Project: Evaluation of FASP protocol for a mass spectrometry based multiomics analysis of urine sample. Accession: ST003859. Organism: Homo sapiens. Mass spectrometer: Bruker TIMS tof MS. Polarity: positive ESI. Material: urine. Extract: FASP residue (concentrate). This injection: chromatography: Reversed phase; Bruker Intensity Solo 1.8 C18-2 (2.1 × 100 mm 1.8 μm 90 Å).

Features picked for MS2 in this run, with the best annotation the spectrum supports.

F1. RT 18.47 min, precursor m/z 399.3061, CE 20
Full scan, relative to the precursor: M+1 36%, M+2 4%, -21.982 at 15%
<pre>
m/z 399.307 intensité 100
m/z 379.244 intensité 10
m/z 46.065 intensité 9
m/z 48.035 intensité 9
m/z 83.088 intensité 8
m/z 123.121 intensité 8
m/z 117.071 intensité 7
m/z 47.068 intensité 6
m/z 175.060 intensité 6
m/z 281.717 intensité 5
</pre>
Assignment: Not annotated.

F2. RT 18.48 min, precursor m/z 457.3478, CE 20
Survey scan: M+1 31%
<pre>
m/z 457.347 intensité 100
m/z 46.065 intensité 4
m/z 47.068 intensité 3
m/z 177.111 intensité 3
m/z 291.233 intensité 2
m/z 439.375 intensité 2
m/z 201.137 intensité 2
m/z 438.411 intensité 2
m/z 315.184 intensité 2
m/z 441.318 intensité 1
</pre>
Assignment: Not annotated.

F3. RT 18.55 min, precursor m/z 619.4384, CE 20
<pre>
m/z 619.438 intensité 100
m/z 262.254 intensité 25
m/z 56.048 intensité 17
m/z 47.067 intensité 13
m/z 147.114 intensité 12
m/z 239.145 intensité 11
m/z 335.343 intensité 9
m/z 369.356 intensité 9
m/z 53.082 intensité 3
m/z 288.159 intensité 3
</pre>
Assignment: No annotation.

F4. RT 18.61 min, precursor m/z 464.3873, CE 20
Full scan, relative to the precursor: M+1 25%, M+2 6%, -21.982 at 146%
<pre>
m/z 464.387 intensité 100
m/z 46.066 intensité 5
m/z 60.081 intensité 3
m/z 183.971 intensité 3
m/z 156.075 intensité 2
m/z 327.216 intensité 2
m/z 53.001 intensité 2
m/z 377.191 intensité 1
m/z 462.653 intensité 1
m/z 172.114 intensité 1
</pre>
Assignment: Unknown.

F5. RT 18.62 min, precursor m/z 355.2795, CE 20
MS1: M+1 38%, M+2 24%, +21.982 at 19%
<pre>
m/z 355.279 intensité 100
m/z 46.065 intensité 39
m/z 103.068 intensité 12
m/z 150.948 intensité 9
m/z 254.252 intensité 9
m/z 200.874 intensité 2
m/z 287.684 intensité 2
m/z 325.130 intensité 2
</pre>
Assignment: Unknown.

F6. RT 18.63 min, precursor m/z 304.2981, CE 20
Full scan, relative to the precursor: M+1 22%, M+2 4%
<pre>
m/z 304.298 intensité 100 [C21H38N+ (precursor)]
m/z 91.054 intensité 59 [C7H7+]
m/z 212.237 intensité 14
m/z 103.857 intensité 7
</pre>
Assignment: The ion is C21H38N+. Likely class: Benzene and substituted derivatives.

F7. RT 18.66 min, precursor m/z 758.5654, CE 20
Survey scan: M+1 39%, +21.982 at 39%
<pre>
m/z 184.072 intensité 100 [C5H15NO4P+]
m/z 758.565 intensité 28 [C42H81NO8P+ (precursor)]
m/z 125.000 intensité 6
m/z 369.347 intensité 6
m/z 216.143 intensité 4
m/z 188.058 intensité 4
m/z 720.505 intensité 4
m/z 392.212 intensité 3
m/z 147.047 intensité 3
m/z 391.207 intensité 3
</pre>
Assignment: PC 34:2, C42H80NO8P, [M+H]+; phosphatidylcholine by its class-specific fragments.

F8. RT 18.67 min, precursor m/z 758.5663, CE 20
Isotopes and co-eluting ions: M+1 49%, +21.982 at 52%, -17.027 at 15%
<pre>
m/z 184.073 intensité 100 [C5H15NO4P+]
m/z 758.565 intensité 20 [C42H81NO8P+ (precursor)]
m/z 185.078 intensité 11
m/z 369.350 intensité 9 [C27H45+]
m/z 124.999 intensité 8 [C2H6O4P+]
m/z 756.549 intensité 7
m/z 167.055 intensité 6
m/z 46.065 intensité 6 [C2H8N+]
m/z 151.147 intensité 5 [C11H19+]
m/z 147.118 intensité 5
</pre>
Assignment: [M+H]+ of PC 34:2, C42H80NO8P (rule-based lipid annotation).

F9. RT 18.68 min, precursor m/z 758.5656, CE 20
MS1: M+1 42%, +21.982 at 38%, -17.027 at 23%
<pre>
m/z 184.074 intensité 100 [C5H15NO4P+]
m/z 758.564 intensité 34 [C42H81NO8P+ (precursor)]
m/z 124.999 intensité 9 [C2H6O4P+]
m/z 185.077 intensité 6
m/z 756.551 intensité 5
m/z 62.062 intensité 4
m/z 347.219 intensité 4 [C21H31O4+]
m/z 377.179 intensité 4
m/z 181.843 intensité 3
m/z 645.555 intensité 3
</pre>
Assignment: Lipid: PC 34:2 (C42H80NO8P, [M+H]+).

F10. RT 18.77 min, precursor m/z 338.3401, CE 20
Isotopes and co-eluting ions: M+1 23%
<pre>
m/z 55.054 intensité 100 [C4H7+]
m/z 43.018 intensité 27 [C2H3O+]
m/z 109.100 intensité 27 [C8H13+]
m/z 338.339 intensité 24 [C22H44NO+ (precursor)]
m/z 57.071 intensité 23
m/z 67.055 intensité 18
m/z 43.054 intensité 18 [C3H7+]
m/z 83.087 intensité 18
m/z 55.068 intensité 16
m/z 81.069 intensité 16 [C6H9+]
</pre>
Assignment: The ion is C22H44NO+.

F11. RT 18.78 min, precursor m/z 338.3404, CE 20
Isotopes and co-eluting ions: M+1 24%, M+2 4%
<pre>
m/z 57.069 intensité 100 [C4H9+]
m/z 55.055 intensité 81 [C4H7+]
m/z 338.339 intensité 43 [C22H44NO+ (precursor)]
m/z 43.053 intensité 33 [C3H7+]
m/z 41.043 intensité 25
m/z 44.013 intensité 25 [CH2NO+]
m/z 71.086 intensité 24 [C5H11+]
m/z 191.180 intensité 21
m/z 97.101 intensité 18 [C7H13+]
m/z 233.226 intensité 18
</pre>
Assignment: The ion is C22H44NO+.

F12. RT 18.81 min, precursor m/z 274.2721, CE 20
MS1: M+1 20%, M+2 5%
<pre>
m/z 274.273 intensité 100 [C16H36NO2+ (precursor)]
m/z 44.050 intensité 45 [C2H6N+]
m/z 41.040 intensité 27
m/z 43.054 intensité 27 [C3H7+]
m/z 57.070 intensité 18 [C4H9+]
m/z 221.128 intensité 4
m/z 223.766 intensité 4
</pre>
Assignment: The ion is C16H36NO2+.
Structure candidates, most likely first: Lauryldiethanolamine, CCCCCCCCCCCCN(CCO)CCO as [M+H]+: 0.25 | bis(2-hydroxyethyl)-methyl-undecylazanium, CCCCCCCCCCC[N+](C)(CCO)CCO as [M]+: 0.09 | Palmitic acid, CCCCCCCCCCCCCCCC(=O)O as [M+NH4]+: 0.05 | dihexyl-bis(2-hydroxyethyl)azanium, CCCCCC[N+](CCO)(CCO)CCCCCC as [M]+: 0.04 | CCCCCCCCCCCC[N+](C)(CO)CCO as [M]+ (in silico): 0.03 | none of these: 0.54

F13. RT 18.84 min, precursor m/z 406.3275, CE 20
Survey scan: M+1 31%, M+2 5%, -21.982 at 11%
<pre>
m/z 360.322 intensité 100 [C22H43NNaO+ (loss of CH2O2)]
m/z 406.327 intensité 92 [C23H45NNaO3+ (precursor)]
m/z 361.327 intensité 13
m/z 196.110 intensité 10
m/z 45.033 intensité 9 [C2H5O+]
m/z 46.066 intensité 7
m/z 89.058 intensité 6
m/z 197.129 intensité 6
m/z 115.962 intensité 5
m/z 391.222 intensité 4
</pre>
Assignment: The ion is C23H45NNaO3+. This ion alone may not settle the call.

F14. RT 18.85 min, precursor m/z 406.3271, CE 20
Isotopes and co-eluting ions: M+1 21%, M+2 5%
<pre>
m/z 406.328 intensité 100 [C23H45NNaO3+ (precursor)]
m/z 360.321 intensité 83 [C22H43NNaO+ (loss of CH2O2)]
m/z 361.322 intensité 23
m/z 196.115 intensité 10
m/z 361.344 intensité 4
m/z 206.148 intensité 4
m/z 153.023 intensité 4
m/z 390.222 intensité 3
m/z 180.090 intensité 3
m/z 118.065 intensité 2
</pre>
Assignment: The ion is C23H45NNaO3+. This ion alone may not settle the call.

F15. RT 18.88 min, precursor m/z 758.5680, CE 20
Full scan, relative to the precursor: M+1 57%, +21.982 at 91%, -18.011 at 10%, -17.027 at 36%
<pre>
m/z 184.072 intensité 100 [C5H15NO4P+]
m/z 758.568 intensité 42 [C42H81NO8P+ (precursor)]
m/z 756.554 intensité 7
m/z 46.065 intensité 5 [C2H8N+]
m/z 125.001 intensité 5
m/z 143.121 intensité 5
m/z 109.100 intensité 5 [C8H13+]
m/z 373.181 intensité 5
m/z 505.346 intensité 4
m/z 348.227 intensité 4
</pre>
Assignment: [M+H]+ of PC 34:2, C42H80NO8P (rule-based lipid annotation).

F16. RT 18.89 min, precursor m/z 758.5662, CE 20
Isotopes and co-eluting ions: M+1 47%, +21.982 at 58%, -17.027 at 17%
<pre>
m/z 184.073 intensité 100 [C5H15NO4P+]
m/z 758.567 intensité 44 [C42H81NO8P+ (precursor)]
m/z 339.174 intensité 9
m/z 124.999 intensité 8 [C2H6O4P+]
m/z 231.099 intensité 6 [C7H20O6P+]
m/z 582.490 intensité 6
m/z 756.529 intensité 6
m/z 137.004 intensité 5
m/z 390.195 intensité 5
m/z 660.541 intensité 5
</pre>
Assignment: Lipid: PC 34:2 (C42H80NO8P, [M+H]+).

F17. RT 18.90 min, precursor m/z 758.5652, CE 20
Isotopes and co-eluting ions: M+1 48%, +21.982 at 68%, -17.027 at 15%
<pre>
m/z 184.073 intensité 100 [C5H15NO4P+]
m/z 758.564 intensité 39 [C42H81NO8P+ (precursor)]
m/z 756.545 intensité 7
m/z 262.259 intensité 6
m/z 185.073 intensité 5
m/z 756.582 intensité 5
m/z 125.000 intensité 5
m/z 87.101 intensité 4
m/z 533.379 intensité 3
m/z 369.350 intensité 3
</pre>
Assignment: Fragments are those of a phosphatidylcholine. Mass fits PC 34:2, C42H80NO8P, as [M+H]+.

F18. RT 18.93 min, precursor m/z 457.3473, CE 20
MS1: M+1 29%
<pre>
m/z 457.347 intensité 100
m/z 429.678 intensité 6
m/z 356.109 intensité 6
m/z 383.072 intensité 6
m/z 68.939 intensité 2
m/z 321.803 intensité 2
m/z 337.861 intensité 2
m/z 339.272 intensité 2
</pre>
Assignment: Unassigned.

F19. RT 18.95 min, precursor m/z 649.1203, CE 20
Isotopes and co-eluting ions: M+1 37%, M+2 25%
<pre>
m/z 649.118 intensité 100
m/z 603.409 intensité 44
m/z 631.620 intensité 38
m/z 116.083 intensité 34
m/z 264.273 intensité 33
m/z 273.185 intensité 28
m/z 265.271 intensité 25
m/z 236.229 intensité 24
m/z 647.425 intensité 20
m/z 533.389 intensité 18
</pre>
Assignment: Unknown.

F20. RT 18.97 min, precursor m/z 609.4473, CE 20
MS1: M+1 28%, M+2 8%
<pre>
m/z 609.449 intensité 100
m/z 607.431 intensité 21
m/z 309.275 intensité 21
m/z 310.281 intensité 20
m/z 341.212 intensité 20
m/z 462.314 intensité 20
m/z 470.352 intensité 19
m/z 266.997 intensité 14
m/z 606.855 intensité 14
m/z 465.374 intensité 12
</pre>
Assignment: No confident match or formula.

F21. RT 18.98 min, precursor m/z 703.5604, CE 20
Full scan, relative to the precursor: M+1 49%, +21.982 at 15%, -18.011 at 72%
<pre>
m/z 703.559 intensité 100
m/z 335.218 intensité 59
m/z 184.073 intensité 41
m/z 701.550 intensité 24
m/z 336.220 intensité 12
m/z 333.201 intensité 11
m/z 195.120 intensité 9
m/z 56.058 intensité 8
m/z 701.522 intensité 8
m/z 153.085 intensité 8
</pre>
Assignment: No confident match or formula.

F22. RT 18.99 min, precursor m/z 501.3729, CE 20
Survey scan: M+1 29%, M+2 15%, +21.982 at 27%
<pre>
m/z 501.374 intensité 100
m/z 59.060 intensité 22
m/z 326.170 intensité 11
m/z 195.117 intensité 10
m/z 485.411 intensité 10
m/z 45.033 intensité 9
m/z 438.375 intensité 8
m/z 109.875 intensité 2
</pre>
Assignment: No confident match or formula.

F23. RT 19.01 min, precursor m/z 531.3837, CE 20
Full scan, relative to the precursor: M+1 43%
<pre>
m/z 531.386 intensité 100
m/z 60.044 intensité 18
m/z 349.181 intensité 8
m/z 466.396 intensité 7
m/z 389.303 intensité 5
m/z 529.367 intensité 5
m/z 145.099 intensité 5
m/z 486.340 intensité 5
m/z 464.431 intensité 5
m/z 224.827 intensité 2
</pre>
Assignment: No annotation.

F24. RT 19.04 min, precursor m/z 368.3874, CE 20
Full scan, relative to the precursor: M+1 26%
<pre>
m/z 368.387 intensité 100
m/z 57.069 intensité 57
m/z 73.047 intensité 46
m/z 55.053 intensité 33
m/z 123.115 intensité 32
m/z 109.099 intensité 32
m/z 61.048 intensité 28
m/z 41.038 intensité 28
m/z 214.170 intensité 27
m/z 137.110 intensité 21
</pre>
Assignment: No confident match or formula.

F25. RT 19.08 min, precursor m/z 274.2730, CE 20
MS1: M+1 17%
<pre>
m/z 274.274 intensité 100 [C16H36NO2+ (precursor)]
m/z 43.054 intensité 39 [C3H7+]
m/z 41.038 intensité 35 [C3H5+]
m/z 69.070 intensité 21 [C5H9+]
m/z 256.259 intensité 20
m/z 70.067 intensité 18
m/z 46.065 intensité 17 [C2H8N+]
m/z 88.079 intensité 12
m/z 230.251 intensité 10
m/z 44.023 intensité 3
</pre>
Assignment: The ion is C16H36NO2+.
Structure candidates, most likely first: Lauryldiethanolamine, CCCCCCCCCCCCN(CCO)CCO as [M+H]+: 0.45 | Palmitic acid, CCCCCCCCCCCCCCCC(=O)O as [M+NH4]+: 0.09 | none of these: 0.46

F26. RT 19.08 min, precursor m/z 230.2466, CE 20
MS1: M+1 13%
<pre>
m/z 230.248 intensité 100 [C14H32NO+ (precursor)]
m/z 57.069 intensité 63 [C4H9+]
m/z 58.034 intensité 13
m/z 115.116 intensité 12
m/z 182.806 intensité 12
</pre>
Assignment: The ion is C14H32NO+.

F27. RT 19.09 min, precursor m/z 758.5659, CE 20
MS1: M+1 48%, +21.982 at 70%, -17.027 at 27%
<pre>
m/z 184.073 intensité 100 [C5H15NO4P+]
m/z 758.565 intensité 26 [C42H81NO8P+ (precursor)]
m/z 46.065 intensité 10 [C2H8N+]
m/z 86.095 intensité 7
m/z 329.206 intensité 7
m/z 161.129 intensité 6
m/z 124.999 intensité 6 [C2H6O4P+]
m/z 319.225 intensité 5 [C20H31O3+]
m/z 392.219 intensité 5
m/z 485.323 intensité 4 [C23H50O8P+]
</pre>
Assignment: PC 34:2, C42H80NO8P, [M+H]+; phosphatidylcholine by its class-specific fragments.

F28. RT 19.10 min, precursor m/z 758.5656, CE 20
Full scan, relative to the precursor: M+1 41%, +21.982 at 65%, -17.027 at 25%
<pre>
m/z 184.073 intensité 100 [C5H15NO4P+]
m/z 758.565 intensité 28 [C42H81NO8P+ (precursor)]
m/z 185.073 intensité 8
m/z 375.204 intensité 6
m/z 756.577 intensité 5
m/z 219.098 intensité 5
m/z 752.179 intensité 5
m/z 389.192 intensité 4
m/z 175.148 intensité 4 [C13H19+]
m/z 370.350 intensité 4
</pre>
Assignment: Fragments are those of a phosphatidylcholine. Mass fits PC 34:2, C42H80NO8P, as [M+H]+.

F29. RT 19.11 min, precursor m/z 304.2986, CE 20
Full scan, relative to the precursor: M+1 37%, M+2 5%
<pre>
m/z 304.299 intensité 100 [C21H38N+ (precursor)]
m/z 91.053 intensité 54 [C7H7+]
m/z 274.161 intensité 33
m/z 41.038 intensité 30 [C3H5+]
m/z 58.065 intensité 29 [C3H8N+]
m/z 212.239 intensité 26
m/z 174.113 intensité 15
m/z 150.944 intensité 8
</pre>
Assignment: Benzododecinium, CCCCCCCCCCCC[N+](C)(C)Cc1ccccc1 or a close isomer (C21H38N, [M]+). Likely class: Benzene and substituted derivatives.
Structure candidates for C21H38N [M]+, most likely first: Benzododecinium, CCCCCCCCCCCC[N+](C)(C)Cc1ccccc1: 0.90 | none of these: 0.10

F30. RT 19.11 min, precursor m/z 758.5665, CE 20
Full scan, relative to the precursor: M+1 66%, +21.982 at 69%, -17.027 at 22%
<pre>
m/z 184.072 intensité 100 [C5H15NO4P+]
m/z 758.562 intensité 34 [C42H81NO8P+ (precursor)]
m/z 185.075 intensité 7
m/z 105.070 intensité 6 [C8H9+]
m/z 613.399 intensité 5
m/z 124.998 intensité 5 [C2H6O4P+]
m/z 369.348 intensité 4
m/z 392.224 intensité 4
m/z 653.663 intensité 4
m/z 165.163 intensité 4
</pre>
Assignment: Lipid: PC 34:2 (C42H80NO8P, [M+H]+).
